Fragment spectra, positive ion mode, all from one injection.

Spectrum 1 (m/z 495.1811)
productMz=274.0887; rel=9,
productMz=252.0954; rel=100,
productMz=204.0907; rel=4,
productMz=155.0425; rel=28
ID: No annotation. RT = 0.9 min Energy setting: 32.

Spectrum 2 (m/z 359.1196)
productMz=341.1063; rel=8,
productMz=284.0881; rel=22; ion=C11H14N3O6+,
productMz=238.0827; rel=4; ion=C10H12N3O4+,
productMz=187.0716; rel=75; ion=C7H11N2O4+,
productMz=173.0557; rel=6; ion=C6H9N2O4+,
productMz=170.0454; rel=5; ion=C7H8NO4+,
productMz=159.0764; rel=100; ion=C6H11N2O3+,
productMz=141.0660; rel=67; ion=C6H9N2O2+,
productMz=124.0393; rel=19; ion=C6H6NO2+,
productMz=102.0550; rel=36; ion=C4H8NO2+,
productMz=96.0448; rel=10; ion=C5H6NO+,
productMz=84.0443; rel=32; ion=C4H6NO+
ID: The ion is C13H19N4O8+. RT = 0.9 min Energy setting: 32.
Candidates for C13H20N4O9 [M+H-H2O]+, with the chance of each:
- NCC(=O)NC(CCC(=O)O)C(=O)NC(CC(=O)O)C(=O)NCC(=O)O (in silico), p=0.15
- not listed, p=0.85

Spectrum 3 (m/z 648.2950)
productMz=648.2949; rel=100; ion=C24H42N9O12+ precursor,
productMz=631.2658; rel=11,
productMz=304.1611; rel=23; ion=C11H22N5O5+,
productMz=287.1346; rel=5,
productMz=269.1254; rel=6,
productMz=216.0980; rel=10; ion=C8H14N3O4+,
productMz=198.0873; rel=7; ion=C8H12N3O3+,
productMz=188.1030; rel=7; ion=C7H14N3O3+,
productMz=175.1190; rel=33; ion=C6H15N4O2+,
productMz=171.0765; rel=6; ion=C7H11N2O3+,
productMz=158.0925; rel=13; ion=C6H12N3O2+,
productMz=143.0817; rel=6; ion=C6H11N2O2+,
productMz=116.0706; rel=11; ion=C5H10NO2+,
productMz=115.0867; rel=6; ion=C5H11N2O+,
productMz=112.0872; rel=7; ion=C5H10N3+,
productMz=102.0551; rel=11; ion=C4H8NO2+,
productMz=84.0443; rel=8; ion=C4H6NO+,
productMz=70.0652; rel=14; ion=C4H8N+
ID: Likely formula C24H41N9O12 ([M+H]+, ion C24H42N9O12+). RT = 0.9 min Energy setting: 32.
Candidates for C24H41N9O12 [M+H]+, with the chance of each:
- CC(O)C(NC(=O)C(N)CC(N)=O)C(=O)NC(CCC(=O)O)C(=O)NC(CCC(=O)O)C(=O)NC(CCCNC(=N)N)C(=O)O (in silico), p=0.13
- not listed, p=0.87

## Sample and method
Mass spectrometer: Thermo Q Exactive HF-X Orbitrap
Sample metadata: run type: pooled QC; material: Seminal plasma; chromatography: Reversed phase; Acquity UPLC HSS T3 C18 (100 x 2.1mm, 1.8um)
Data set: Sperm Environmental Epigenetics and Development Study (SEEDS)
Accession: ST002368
